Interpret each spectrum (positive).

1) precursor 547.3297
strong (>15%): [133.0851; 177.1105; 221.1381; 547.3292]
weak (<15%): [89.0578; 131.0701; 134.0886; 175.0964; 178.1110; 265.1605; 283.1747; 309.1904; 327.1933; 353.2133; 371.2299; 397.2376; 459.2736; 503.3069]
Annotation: The ion is C24H51O13+. Class: Organooxygen compounds. Retention 2.8 min.
Peak formulas, by exact mass: 131.0701 = C6H11O3+ | 133.0851 = C6H13O3+ | 175.0964 = C8H15O4+ | 177.1105 = C8H17O4+ | 221.1381 = C10H21O5+ | 265.1605 = C19H21O+ | 283.1747 = C12H27O7+ | 309.1904 = C14H29O7+ | 371.2299 = C16H35O9+ loss of C8H16O4 | 503.3069 = C22H47O12+ loss of C2H4O | 547.3292 = C24H51O13+ (precursor)

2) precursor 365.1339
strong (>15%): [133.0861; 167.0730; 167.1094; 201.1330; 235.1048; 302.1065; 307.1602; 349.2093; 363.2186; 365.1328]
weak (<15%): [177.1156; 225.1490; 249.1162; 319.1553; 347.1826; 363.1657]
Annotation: Unknown. Retention 4.3 min.

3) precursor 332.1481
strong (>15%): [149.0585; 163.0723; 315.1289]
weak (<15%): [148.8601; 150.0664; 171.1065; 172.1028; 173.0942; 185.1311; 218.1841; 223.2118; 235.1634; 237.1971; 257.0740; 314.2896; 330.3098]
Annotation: The ion is C18H22NO5+. Retention 5.5 min.
Peak formulas, by exact mass: 149.0585 = C9H9O2+ loss of C9H13NO3

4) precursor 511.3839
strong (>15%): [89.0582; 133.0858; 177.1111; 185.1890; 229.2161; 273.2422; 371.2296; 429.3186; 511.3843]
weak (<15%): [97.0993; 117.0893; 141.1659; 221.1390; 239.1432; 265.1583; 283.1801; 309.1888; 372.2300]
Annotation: C26H55O9+; most likely C26H54O9 as [M+H]+. No structure assigned. Retention 6.0 min.
Candidates for C26H54O9 [M+H]+, with the chance of each: CCCCCCCCCCOCCOCCOCCOCCOCCOCCOCCOCCO 27% | other 73%
Peak formulas, by exact mass: 133.0858 = C6H13O3+ | 177.1111 = C8H17O4+ | 185.1890 = C12H25O+ | 221.1390 = C10H21O5+ | 229.2161 = C14H29O2+ | 239.1432 = C17H19O+ | 273.2422 = C16H33O3+ | 309.1888 = C14H29O7+ | 371.2296 = C16H35O9+ loss of C10H20 | 429.3186 = C24H45O6+ loss of C2H10O3 | 511.3843 = C26H55O9+ (precursor)

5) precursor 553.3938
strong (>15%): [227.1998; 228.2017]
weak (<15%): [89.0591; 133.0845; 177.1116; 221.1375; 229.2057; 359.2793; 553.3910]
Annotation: The ion is C28H57O10+. Retention 6.4 min.
Peak formulas, by exact mass: 133.0845 = C6H13O3+ | 227.1998 = C14H27O2+ | 553.3910 = C28H57O10+ (precursor)

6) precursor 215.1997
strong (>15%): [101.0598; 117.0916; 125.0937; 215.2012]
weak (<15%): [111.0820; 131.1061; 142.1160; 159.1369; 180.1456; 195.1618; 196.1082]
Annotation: C13H27O2+; most likely C13H26O2 as [M+H]+. No structure assigned. Retention 6.6 min.
Candidates for C13H26O2 [M+H]+, with the chance of each: hexyl heptanoate, CCCCCCOC(=O)CCCCCC 32% | butyl nonanoate, CCCCCCCCC(=O)OCCCC 5% | 2-methylhexyl hexanoate, CCCCCC(=O)OCC(C)CCCC 3% | other 60%
Peak formulas, by exact mass: 101.0598 = C5H9O2+ loss of C8H18 | 117.0916 = C6H13O2+ loss of C7H14 | 131.1061 = C7H15O2+ loss of C6H12 | 159.1369 = C9H19O2+ loss of C4H8 | 215.2012 = C13H27O2+ (precursor)

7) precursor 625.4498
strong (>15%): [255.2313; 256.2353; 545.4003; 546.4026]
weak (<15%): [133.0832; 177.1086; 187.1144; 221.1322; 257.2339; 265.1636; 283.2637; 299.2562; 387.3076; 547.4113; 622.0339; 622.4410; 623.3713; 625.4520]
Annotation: C32H65O11+; most likely C32H64O11 as [M+H]+. No structure assigned. Retention 7.0 min.
Candidates for C32H64O11 [M+H]+, with the chance of each: CCCCCCCCCCCCCC(=O)OCCOCCOCCOCCOCCOCCOCCOCCOCCO 50% | other 50%
Peak formulas, by exact mass: 255.2313 = C16H31O2+ | 545.4003 = C30H57O8+ loss of C2H8O3 | 625.4520 = C32H65O11+ (precursor)

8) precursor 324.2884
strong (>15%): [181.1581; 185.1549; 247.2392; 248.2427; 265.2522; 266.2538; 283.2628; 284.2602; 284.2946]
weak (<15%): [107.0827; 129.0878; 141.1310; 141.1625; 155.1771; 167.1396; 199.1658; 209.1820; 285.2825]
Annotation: The ion is C20H38NO2+. Retention 7.8 min.
Peak formulas, by exact mass: 141.1625 = C10H21+ loss of C10H17NO2 | 181.1581 = C12H21O+ loss of C8H17NO | 265.2522 = C18H33O+ loss of C2H5NO | 283.2628 = C18H35O2+ loss of C2H3N | 284.2602 = C17H34NO2+ loss of C3H4

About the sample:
Source: Homo sapiens
Mass spectrometer: maXis
Preparation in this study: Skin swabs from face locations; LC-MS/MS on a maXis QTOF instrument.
Treatment: Colgate facial cleanser
Time: day 1, 4 hours after first use
Material: facial skin swab
Study: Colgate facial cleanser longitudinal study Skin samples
